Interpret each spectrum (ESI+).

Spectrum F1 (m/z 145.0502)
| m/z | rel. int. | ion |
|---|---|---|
| 53.0393 | 7 | C4H5+ |
| 55.0186 | 4 | C3H3O+ |
| 57.0341 | 6 | C3H5O+ |
| 71.0497 | 31 | C4H7O+ |
| 72.0814 | 6 |  |
| 81.0339 | 10 | C5H5O+ |
| 85.0288 | 5 | C4H5O2+ |
| 86.0969 | 6 |  |
| 98.0604 | 6 |  |
| 99.0444 | 100 | C5H7O2+ |
| 100.0476 | 6 |  |
| 121.9662 | 8 |  |
| 127.0390 | 20 | C6H7O3+ |
| 145.0495 | 12 | C6H9O4+ precursor |
Annotation: Composition C6H9O4+; not identified further. (p = 1.00). Retention 2.1 min.

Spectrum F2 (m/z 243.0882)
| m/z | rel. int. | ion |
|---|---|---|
| 145.0758 | 4 | C9H9N2+ |
| 170.0712 | 5 | C10H8N3+ |
| 172.0867 | 35 | C10H10N3+ |
| 173.0905 | 4 |  |
| 198.0660 | 14 | C11H8N3O+ |
| 200.0818 | 4 | C11H10N3O+ |
| 216.0765 | 25 | C11H10N3O2+ |
| 217.0798 | 3 |  |
| 243.0871 | 100 | C12H11N4O2+ precursor |
Annotation: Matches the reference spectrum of lumichrome. Formula C12H10N4O2, ion [M+H]+, structure Cc1cc2nc3[nH]c(=O)[nH]c(=O)c3nc2cc1C. Compound class: Pteridines and derivatives. Retention 2.4 min.

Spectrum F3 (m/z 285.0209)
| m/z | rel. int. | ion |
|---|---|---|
| 65.0391 | 7 | C5H5+ |
| 68.0500 | 9 | C4H6N+ |
| 85.0288 | 6 |  |
| 92.0498 | 31 | C6H6N+ |
| 108.0446 | 63 | C6H6NO+ |
| 110.0602 | 9 | C6H8NO+ |
| 130.0167 | 6 | C4H5ClN3+ |
| 156.0111 | 100 | C6H6NO2S+ |
| 157.0146 | 6 |  |
| 285.0200 | 28 | C10H10ClN4O2S+ precursor |
Annotation: [M+H]+ of Sulfachloropyridazine (C10H9ClN4O2S); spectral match. Nc1ccc(S(=O)(=O)Nc2ccc(Cl)nn2)cc1 Ambiguous: Sulfaclozine (Nc1ccc(S(=O)(=O)Nc2cncc(Cl)n2)cc1) fits too. Class: Benzenoids / Benzene and substituted derivatives. Retention 2.4 min.

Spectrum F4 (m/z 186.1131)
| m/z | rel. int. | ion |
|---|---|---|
| 55.0549 | 6 | C4H7+ |
| 69.0705 | 6 | C5H9+ |
| 70.0293 | 7 | C3H4NO+ |
| 70.0657 | 6 | C4H8N+ |
| 72.0449 | 5 | C3H6NO+ |
| 80.0500 | 14 | C5H6N+ |
| 81.0704 | 6 | C6H9+ |
| 83.0860 | 18 | C6H11+ |
| 84.0448 | 19 | C4H6NO+ |
| 84.0812 | 18 | C5H10N+ |
| 85.0288 | 9 | C4H5O2+ |
| 86.0968 | 66 | C5H12N+ |
| 98.0603 | 8 | C5H8NO+ |
| 112.1122 | 6 | C7H14N+ |
| 114.0550 | 10 | C5H8NO2+ |
| 122.0965 | 18 | C8H12N+ |
| 126.0549 | 14 | C6H8NO2+ |
| 140.0707 | 7 | C7H10NO2+ |
| 140.1068 | 100 | C8H14NO+ |
| 141.1107 | 8 |  |
| 158.1175 | 17 | C8H16NO2+ |
| 186.1124 | 67 | C9H16NO3+ precursor |
Annotation: Composition C9H16NO3+; not identified further. Likely class: Carboxylic acids and derivatives. Possibly formed in the source. (p = 1.00). Retention 2.4 min.

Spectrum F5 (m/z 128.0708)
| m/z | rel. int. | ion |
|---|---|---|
| 53.0393 | 9 | C4H5+ |
| 55.0186 | 20 | C3H3O+ |
| 55.0549 | 7 | C4H7+ |
| 56.0502 | 6 | C3H6N+ |
| 57.0342 | 6 | C3H5O+ |
| 71.0498 | 18 | C4H7O+ |
| 81.0340 | 13 | C5H5O+ |
| 82.0656 | 44 | C5H8N+ |
| 83.0497 | 11 | C5H7O+ |
| 84.0448 | 100 | C4H6NO+ |
| 84.0811 | 9 | C5H10N+ |
| 99.0445 | 14 | C5H7O2+ |
| 100.0760 | 10 | C5H10NO+ |
| 109.0286 | 13 |  |
| 109.0399 | 6 |  |
| 110.0238 | 14 |  |
| 110.0603 | 8 | C6H8NO+ |
| 126.0549 | 6 |  |
| 128.0705 | 44 | C6H10NO2+ precursor |
Annotation: Composition C6H10NO2+; not identified further. (p = 1.00). Retention 1.9 min.

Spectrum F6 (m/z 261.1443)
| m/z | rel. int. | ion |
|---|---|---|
| 70.0657 | 11 |  |
| 84.0448 | 60 | C4H6NO+ |
| 84.0812 | 6 |  |
| 86.0968 | 100 | C5H12N+ |
| 87.1001 | 5 |  |
| 130.0499 | 9 | C5H8NO3+ |
| 132.1018 | 54 | C6H14NO2+ |
| 142.0499 | 5 | C6H8NO3+ |
| 198.1125 | 11 | C10H16NO3+ |
| 214.1428 | 5 |  |
| 244.1172 | 9 |  |
| 261.1453 | 22 | C11H21N2O5+ precursor |
Annotation: Level 2: gamma-Glutamylleucine | C11H20N2O5 | [M+H]+ | CC(C)CC(NC(=O)CCC(N)C(=O)O)C(=O)O Regioisomers cannot be ruled out by MS2. (Organic acids and derivatives / Carboxylic acids and derivatives). Retention 1.2 min.

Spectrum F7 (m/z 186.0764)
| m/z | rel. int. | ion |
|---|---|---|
| 55.0549 | 7 | C4H7+ |
| 70.0657 | 13 | C4H8N+ |
| 80.0499 | 9 | C5H6N+ |
| 84.0448 | 37 | C4H6NO+ |
| 84.0812 | 8 | C5H10N+ |
| 84.9601 | 21 |  |
| 85.0288 | 100 | C4H5O2+ |
| 86.0968 | 10 | C5H12N+ |
| 98.0603 | 20 | C5H8NO+ |
| 109.1015 | 9 |  |
| 112.0758 | 13 | C6H10NO+ |
| 112.9998 | 9 |  |
| 114.0551 | 81 | C5H8NO2+ |
| 116.9722 | 7 |  |
| 118.0652 | 17 |  |
| 126.0550 | 73 | C6H8NO2+ |
| 128.0706 | 7 | C6H10NO2+ |
| 140.0705 | 39 | C7H10NO2+ |
| 140.1432 | 9 |  |
| 142.1226 | 9 |  |
| 146.0599 | 28 |  |
| 186.0759 | 31 |  |
Annotation: Best ion formula, uncertain: C8H12NO4+. (p = 0.67). Retention 1.9 min.

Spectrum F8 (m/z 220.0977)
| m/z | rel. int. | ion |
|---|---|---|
| 55.0549 | 25 | C4H7+ |
| 61.0114 | 15 |  |
| 69.0704 | 22 | C5H9+ |
| 79.0547 | 27 | C6H7+ |
| 81.0703 | 14 | C6H9+ |
| 83.0859 | 15 | C6H11+ |
| 90.0554 | 18 | C3H8NO2+ |
| 91.0545 | 28 | C7H7+ |
| 97.1015 | 34 |  |
| 103.0544 | 19 | C8H7+ |
| 105.0701 | 89 | C8H9+ |
| 107.0493 | 18 | C7H7O+ |
| 120.0808 | 100 | C8H10N+ |
| 125.0961 | 30 |  |
| 129.0698 | 19 | C10H9+ |
| 130.0651 | 15 | C9H8N+ |
| 146.0961 | 17 | C10H12N+ |
| 156.0805 | 17 | C11H10N+ |
| 174.0911 | 76 | C11H12NO+ |
| 192.1017 | 16 | C11H14NO2+ |
| 203.1097 | 59 |  |
| 220.0966 | 88 | C12H14NO3+ precursor |
Annotation: Composition C12H14NO3+; not identified further. Likely class: Carboxylic acids and derivatives. (p = 0.95). Retention 2.4 min.

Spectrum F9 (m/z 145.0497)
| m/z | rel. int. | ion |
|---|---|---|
| 53.0393 | 7 | C4H5+ |
| 55.0185 | 5 | C3H3O+ |
| 57.0342 | 5 | C3H5O+ |
| 71.0497 | 31 | C4H7O+ |
| 81.0341 | 11 | C5H5O+ |
| 85.0289 | 6 | C4H5O2+ |
| 86.0969 | 10 |  |
| 98.0603 | 5 |  |
| 99.0444 | 100 | C5H7O2+ |
| 100.0479 | 7 |  |
| 127.0390 | 19 | C6H7O3+ |
| 145.0493 | 13 | C6H9O4+ precursor |
Annotation: Composition C6H9O4+; not identified further. (p = 1.00). Retention 1.6 min.

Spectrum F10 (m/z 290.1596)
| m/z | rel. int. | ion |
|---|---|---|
| 56.9655 | 15 |  |
| 60.0450 | 6 | C2H6NO+ |
| 60.0814 | 18 | C3H10N+ |
| 70.0657 | 33 | C4H8N+ |
| 72.0813 | 10 | C4H10N+ |
| 84.0448 | 11 | C4H6NO+ |
| 84.0812 | 27 | C5H10N+ |
| 85.0288 | 100 | C4H5O2+ |
| 86.0968 | 27 | C5H12N+ |
| 101.0236 | 39 | C4H5O3+ |
| 129.0546 | 24 | C6H9O3+ |
| 129.1021 | 10 |  |
| 131.0814 | 12 |  |
| 132.1020 | 7 | C6H14NO2+ |
| 159.0762 | 11 |  |
| 174.0224 | 10 |  |
| 192.0331 | 13 |  |
| 215.0489 | 9 |  |
| 231.0863 | 7 | C10H15O6+ |
| 261.0540 | 46 |  |
| 279.0645 | 14 |  |
| 290.1592 | 76 | C13H24NO6+ precursor |
Annotation: Lipid: CAR 6:1;O2 (C13H23NO6, [M+H]+). Only the carbons, unsaturation and extra oxygens of the chain are known. Retention 1.2 min.

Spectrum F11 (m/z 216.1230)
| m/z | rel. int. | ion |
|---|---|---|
| 56.9655 | 9 |  |
| 69.0704 | 8 | C5H9+ |
| 70.0657 | 28 | C4H8N+ |
| 71.0497 | 9 | C4H7O+ |
| 72.0813 | 27 | C4H10N+ |
| 84.0448 | 9 | C4H6NO+ |
| 84.0812 | 32 | C5H10N+ |
| 84.9601 | 11 |  |
| 86.0604 | 7 | C4H8NO+ |
| 86.0968 | 18 | C5H12N+ |
| 114.0551 | 7 | C5H8NO2+ |
| 126.0914 | 26 | C7H12NO+ |
| 128.0706 | 8 | C6H10NO2+ |
| 128.1069 | 7 | C7H14NO+ |
| 144.0806 | 10 | C10H10N+ |
| 170.0807 | 7 | C8H12NO3+ |
| 170.1173 | 27 | C9H16NO2+ |
| 170.1536 | 20 |  |
| 194.9434 | 19 |  |
| 198.1123 | 39 | C10H16NO3+ |
| 200.1278 | 13 |  |
| 216.1227 | 100 | C10H18NO4+ precursor |
Annotation: Likely formula C10H17NO4 ([M+H]+, ion C10H18NO4+). (p = 0.76). Retention 1.8 min.

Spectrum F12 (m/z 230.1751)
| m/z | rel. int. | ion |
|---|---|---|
| 55.0549 | 11 | C4H7+ |
| 67.0548 | 10 | C5H7+ |
| 69.0704 | 21 | C5H9+ |
| 70.0657 | 8 | C4H8N+ |
| 81.0703 | 14 | C6H9+ |
| 83.0859 | 18 | C6H11+ |
| 91.0544 | 6 | C7H7+ |
| 93.0702 | 13 | C7H9+ |
| 95.0858 | 7 | C7H11+ |
| 97.0652 | 5 | C6H9O+ |
| 107.0857 | 11 | C8H11+ |
| 111.0805 | 5 | C7H11O+ |
| 121.1012 | 6 | C9H13+ |
| 127.0324 | 16 |  |
| 149.1323 | 18 | C11H17+ |
| 166.1588 | 18 | C11H20N+ |
| 167.1430 | 7 | C11H19O+ |
| 184.1694 | 6 | C11H22NO+ |
| 186.1055 | 6 |  |
| 194.1536 | 6 | C12H20NO+ |
| 212.1642 | 100 | C12H22NO2+ |
| 213.1673 | 14 |  |
Annotation: Likely formula C12H23NO3 ([M+H]+, ion C12H24NO3+). Likely class: Fatty Acyls. (p = 0.93). Retention 2.5 min.
Ranked candidates for C12H23NO3 [M+H]+: 12-amino-12-oxododecanoic acid, NC(=O)CCCCCCCCCCC(=O)O (in silico) (21%) | not listed (79%)

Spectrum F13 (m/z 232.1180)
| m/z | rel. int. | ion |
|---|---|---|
| 55.0549 | 8 | C4H7+ |
| 56.0502 | 7 | C3H6N+ |
| 60.0814 | 11 | C3H10N+ |
| 69.0704 | 9 | C5H9+ |
| 70.0657 | 55 | C4H8N+ |
| 71.0497 | 9 | C4H7O+ |
| 71.0690 | 11 |  |
| 72.0813 | 42 | C4H10N+ |
| 74.0606 | 28 | C3H8NO+ |
| 84.0812 | 19 | C5H10N+ |
| 86.0968 | 100 | C5H12N+ |
| 87.1001 | 19 |  |
| 91.0546 | 8 | C7H7+ |
| 116.0707 | 34 | C5H10NO2+ |
| 117.0744 | 24 |  |
| 124.0506 | 15 |  |
| 127.0324 | 22 |  |
| 128.9507 | 7 |  |
| 137.0597 | 12 | C8H9O2+ |
| 214.1070 | 17 | C10H16NO4+ |
| 230.1576 | 12 |  |
| 232.1173 | 57 | C10H18NO5+ precursor |
Annotation: Best ion formula, uncertain: C10H18NO5+. Another ion of the same compound would help confirm this. (p = 0.88). Retention 1.9 min.

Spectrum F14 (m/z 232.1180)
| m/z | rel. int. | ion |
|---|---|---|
| 55.0549 | 9 | C4H7+ |
| 56.0501 | 9 | C3H6N+ |
| 60.0815 | 11 | C3H10N+ |
| 69.0704 | 12 | C5H9+ |
| 70.0657 | 68 | C4H8N+ |
| 71.0497 | 10 | C4H7O+ |
| 71.0690 | 9 |  |
| 72.0813 | 41 | C4H10N+ |
| 74.0605 | 33 | C3H8NO+ |
| 84.0448 | 11 | C4H6NO+ |
| 84.0812 | 27 | C5H10N+ |
| 85.0288 | 15 | C4H5O2+ |
| 86.0968 | 100 | C5H12N+ |
| 87.1000 | 23 |  |
| 99.0443 | 27 | C5H7O2+ |
| 116.0707 | 40 | C5H10NO2+ |
| 117.0744 | 27 |  |
| 127.0322 | 25 |  |
| 142.0860 | 10 | C7H12NO2+ |
| 214.1070 | 18 | C10H16NO4+ |
| 230.1581 | 9 |  |
| 232.1173 | 66 | C10H18NO5+ precursor |
Annotation: Best ion formula, uncertain: C10H18NO5+. Another ion of the same compound would help confirm this. (p = 0.86). Retention 1.4 min.

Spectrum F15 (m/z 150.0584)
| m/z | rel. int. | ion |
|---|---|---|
| 56.0502 | 100 | C3H6N+ |
| 61.0113 | 50 | C2H5S+ |
| 67.0548 | 5 |  |
| 74.0243 | 6 | C2H4NO2+ |
| 74.0605 | 7 | C3H8NO+ |
| 79.0547 | 5 |  |
| 84.0448 | 35 | C4H6NO+ |
| 85.0481 | 5 |  |
| 87.0267 | 13 | C4H7S+ |
| 94.0657 | 6 |  |
| 95.0607 | 4 |  |
| 98.9757 | 5 |  |
| 102.0552 | 29 | C4H8NO2+ |
| 104.0531 | 77 | C4H10NS+ |
| 105.0701 | 5 |  |
| 105.9631 | 10 |  |
| 106.0652 | 7 |  |
| 122.0597 | 7 |  |
| 130.0497 | 5 |  |
| 133.0317 | 46 | C5H9O2S+ |
| 134.0594 | 6 |  |
| 150.0551 | 20 |  |
Annotation: Tentative: Methionine (C5H11NO2S, [M+H]+), CSCCC(N)C(=O)O, or a close isomer. Belongs to Organic acids and derivatives / Carboxylic acids and derivatives. Retention 1.2 min.

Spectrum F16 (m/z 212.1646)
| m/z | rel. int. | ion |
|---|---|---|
| 55.0549 | 34 | C4H7+ |
| 57.0705 | 16 | C4H9+ |
| 67.0548 | 31 | C5H7+ |
| 69.0704 | 55 | C5H9+ |
| 79.0547 | 17 | C6H7+ |
| 81.0703 | 43 | C6H9+ |
| 83.0496 | 12 | C5H7O+ |
| 83.0859 | 55 | C6H11+ |
| 84.0811 | 12 | C5H10N+ |
| 93.0702 | 38 | C7H9+ |
| 95.0858 | 19 | C7H11+ |
| 97.0650 | 19 | C6H9O+ |
| 107.0857 | 27 | C8H11+ |
| 109.1013 | 14 | C8H13+ |
| 111.0805 | 15 | C7H11O+ |
| 121.1011 | 15 | C9H13+ |
| 149.1323 | 44 | C11H17+ |
| 166.1223 | 15 |  |
| 166.1588 | 54 | C11H20N+ |
| 167.1428 | 14 | C11H19O+ |
| 184.1693 | 14 |  |
| 212.1642 | 100 | C12H22NO2+ precursor |
Annotation: Level 3: related to the [M+H-H2O]+ ion of Dodecanedioic acid, O=C(O)CCCCCCCCCCC(=O)O, with +HN -O (-0.9840 Da). 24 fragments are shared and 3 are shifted. Ion formula C12H22NO2+. Most simply O replaced by NH (such as acid to amide), position undetermined. The scaffold is a hypothesis. Possibly an in-source product of F12. Retention 2.5 min.

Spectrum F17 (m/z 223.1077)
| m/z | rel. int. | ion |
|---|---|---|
| 56.0501 | 4 |  |
| 70.0656 | 5 | C4H8N+ |
| 91.0543 | 5 | C7H7+ |
| 120.0808 | 100 | C8H10N+ |
| 121.0842 | 8 |  |
| 136.0758 | 4 |  |
| 166.0861 | 37 | C9H12NO2+ |
| 176.1066 | 9 |  |
| 177.1017 | 18 | C10H13N2O+ |
| 223.1075 | 11 | C11H15N2O3+ precursor |
Annotation: Tentative: Glycyl-L-phenylalanine (C11H14N2O3, [M+H]+), NCC(=O)NC(Cc1ccccc1)C(=O)O, or a close isomer. Belongs to Carboxylic acids and derivatives. Retention 1.2 min.

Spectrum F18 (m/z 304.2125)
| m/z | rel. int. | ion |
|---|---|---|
| 55.0549 | 7 | C4H7+ |
| 60.0814 | 11 | C3H10N+ |
| 67.0548 | 5 | C5H7+ |
| 69.0704 | 4 | C5H9+ |
| 70.0657 | 7 | C4H8N+ |
| 79.0546 | 5 | C6H7+ |
| 81.0703 | 7 | C6H9+ |
| 83.0859 | 4 | C6H11+ |
| 84.0812 | 7 | C5H10N+ |
| 85.0288 | 100 | C4H5O2+ |
| 86.0969 | 7 | C5H12N+ |
| 91.0545 | 4 | C7H7+ |
| 93.0701 | 6 | C7H9+ |
| 95.0858 | 5 | C7H11+ |
| 105.0702 | 4 | C8H9+ |
| 107.0855 | 4 | C8H11+ |
| 109.1014 | 4 | C8H13+ |
| 120.0808 | 5 | C8H10N+ |
| 124.0757 | 7 | C7H10NO+ |
| 145.0493 | 5 | C6H9O4+ |
| 180.1016 | 27 |  |
| 304.2111 | 56 | C15H30NO5+ precursor |
Annotation: Level 3: CAR 8:0;O | C15H29NO5 | [M+H]+. Retention 2.4 min.

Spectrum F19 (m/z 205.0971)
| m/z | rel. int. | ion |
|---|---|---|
| 118.0652 | 35 | C8H8N+ |
| 132.0806 | 8 | C9H10N+ |
| 143.0731 | 4 |  |
| 144.0807 | 18 | C10H10N+ |
| 146.0598 | 82 | C9H8NO+ |
| 147.0634 | 7 |  |
| 159.0914 | 10 | C10H11N2+ |
| 170.0596 | 8 | C11H8NO+ |
| 188.0704 | 100 | C11H10NO2+ |
| 189.0739 | 12 |  |
Annotation: [M+H]+, C11H12N2O2, NC(Cc1c[nH]c2ccccc12)C(=O)O, Tryptophan [level 2] The spectrum does not separate it from O=C(O)CNCc1c[nH]c2ccccc12. Class: Indoles and derivatives. Retention 1.2 min.

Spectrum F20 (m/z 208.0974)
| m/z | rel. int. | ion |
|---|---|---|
| 120.0808 | 100 | C8H10N+ phenylalanine immonium |
| 121.0841 | 8 |  |
| 162.0911 | 11 | C10H12NO+ |
| 166.0860 | 21 | C9H12NO2+ |
Annotation: Level 2: N-acetylphenylalanine | C11H13NO3 | [M+H]+ | O=C(O)C(Cc1ccccc1)NC(C)=O. Belongs to Organic acids and derivatives > Carboxylic acids and derivatives. Retention 2.4 min.

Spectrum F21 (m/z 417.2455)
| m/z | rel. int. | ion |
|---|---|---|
| 60.0450 | 9 | C2H6NO+ |
| 60.0563 | 8 |  |
| 69.0704 | 7 | C5H9+ |
| 70.0657 | 29 | C4H8N+ |
| 86.0968 | 100 | C5H12N+ |
| 87.1001 | 5 |  |
| 112.0871 | 5 | C5H10N3+ |
| 116.0706 | 11 | C5H10NO2+ |
| 156.1130 | 8 | C7H14N3O+ |
| 158.0920 | 10 | C6H12N3O2+ |
| 175.1187 | 18 | C6H15N4O2+ |
| 271.1764 | 5 | C12H23N4O3+ |
| 417.2448 | 100 | C17H33N6O6+ precursor |
Annotation: Likely formula C17H32N6O6 ([M+H]+, ion C17H33N6O6+). Likely class: Polypeptides. (p = 1.00). Retention 1.3 min.

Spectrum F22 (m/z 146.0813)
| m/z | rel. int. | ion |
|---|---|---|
| 53.0393 | 7 | C4H5+ |
| 55.0185 | 5 | C3H3O+ |
| 57.0342 | 5 | C3H5O+ |
| 71.0497 | 32 | C4H7O+ |
| 81.0340 | 10 | C5H5O+ |
| 84.0448 | 6 | C4H6NO+ |
| 84.0810 | 4 | C5H10N+ |
| 85.0288 | 6 | C4H5O2+ |
| 99.0443 | 100 | C5H7O2+ |
| 100.0476 | 6 |  |
| 127.0390 | 22 |  |
| 146.0808 | 4 | C6H12NO3+ precursor |
Annotation: Composition C6H12NO3+; not identified further. (p = 0.94). Retention 1.9 min.

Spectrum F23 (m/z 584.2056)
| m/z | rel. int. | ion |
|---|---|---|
| 70.0657 | 34 | C4H8N+ |
| 71.0609 | 8 | C3H7N2+ |
| 77.0061 | 11 | C2H5OS+ |
| 84.0448 | 13 | C4H6NO+ |
| 84.0812 | 13 | C5H10N+ |
| 118.0322 | 28 | C4H8NOS+ |
| 130.0324 | 8 | C5H8NOS+ |
| 130.0498 | 13 | C5H8NO3+ |
| 131.0450 | 15 | C4H7N2O3+ |
| 147.0585 | 54 | C5H11N2OS+ |
| 149.0741 | 22 | C5H13N2OS+ |
| 155.0810 | 7 | C7H11N2O2+ |
| 177.0326 | 27 | C5H9N2O3S+ |
| 181.0461 | 7 |  |
| 185.0378 | 15 | C7H9N2O2S+ |
| 231.0431 | 32 |  |
| 325.0991 | 100 | C9H17N4O9+ |
| 326.1019 | 12 |  |
| 436.1303 | 9 |  |
| 437.1497 | 8 |  |
| 454.1417 | 29 |  |
| 566.1964 | 8 | C21H36N5O9S2+ |
Annotation: Likely formula C21H37N5O10S2 ([M+H]+, ion C21H38N5O10S2+). (p = 0.95). Retention 1.3 min.
Ranked candidates for C21H37N5O10S2 [M+H]+: CC(C)(CO)C(O)C(=O)NCCC(=O)NCCSSCC(NC(=O)CCC(N)C(=O)O)C(=O)NCC(=O)O (in silico) (23%) | not listed (77%)

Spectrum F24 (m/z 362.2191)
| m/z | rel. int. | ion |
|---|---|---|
| 60.0814 | 16 | C3H10N+ |
| 67.0548 | 6 | C5H7+ |
| 70.0657 | 15 | C4H8N+ |
| 72.0813 | 6 | C4H10N+ |
| 81.0703 | 4 | C6H9+ |
| 84.0446 | 4 | C4H6NO+ |
| 84.0812 | 9 | C5H10N+ |
| 85.0288 | 73 | C4H5O2+ |
| 86.0968 | 9 | C5H12N+ |
| 93.0702 | 4 | C7H9+ |
| 95.0858 | 52 | C7H11+ |
| 109.1013 | 11 | C8H13+ |
| 129.1022 | 5 |  |
| 137.0960 | 22 | C9H13O+ |
| 139.0753 | 9 | C8H11O2+ |
| 144.1018 | 4 | C7H14NO2+ |
| 155.1064 | 5 | C9H15O2+ |
| 165.0908 | 24 | C10H13O2+ |
| 183.1013 | 5 | C10H15O3+ |
| 201.1120 | 5 | C10H17O4+ |
| 239.1273 | 13 |  |
| 362.2164 | 100 | C17H32NO7+ precursor |
Annotation: [M+H]+ of CAR 10:1;O3, C17H31NO7. (p = 0.97). Retention 2.2 min.

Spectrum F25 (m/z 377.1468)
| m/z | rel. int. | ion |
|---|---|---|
| 57.0342 | 8 | C3H5O+ |
| 61.0291 | 3 | C2H5O2+ |
| 69.0341 | 13 | C4H5O+ |
| 70.0657 | 5 |  |
| 71.0497 | 3 | C4H7O+ |
| 81.0339 | 3 | C5H5O+ |
| 99.0444 | 5 | C5H7O2+ |
| 172.0867 | 25 | C10H10N3+ |
| 198.0661 | 6 | C11H8N3O+ |
| 200.0818 | 4 | C11H10N3O+ |
| 216.0765 | 14 | C11H10N3O2+ |
| 243.0871 | 65 |  |
| 244.0909 | 8 |  |
| 359.1346 | 3 | C17H19N4O5+ |
| 377.1447 | 100 | C17H21N4O6+ precursor |
Annotation: Level 2: Riboflavin | C17H20N4O6 | [M+H]+ | c1(C)cc2nc3c(O)nc(=O)nc-3n(CC(O)C(O)C(O)CO)c2cc1C. (Organoheterocyclic compounds > Pteridines and derivatives). Retention 2.2 min.

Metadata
Organism: Mus musculus
Mass spectrometer: Q Exactive Plus
Sample: strain: C3H/HeJ; time: 17 days after infection; material: liver; treatment: infected, vehicle (water); health: acute Chagas disease; method: C8 column, positive mode, Q Exactive Plus
Title: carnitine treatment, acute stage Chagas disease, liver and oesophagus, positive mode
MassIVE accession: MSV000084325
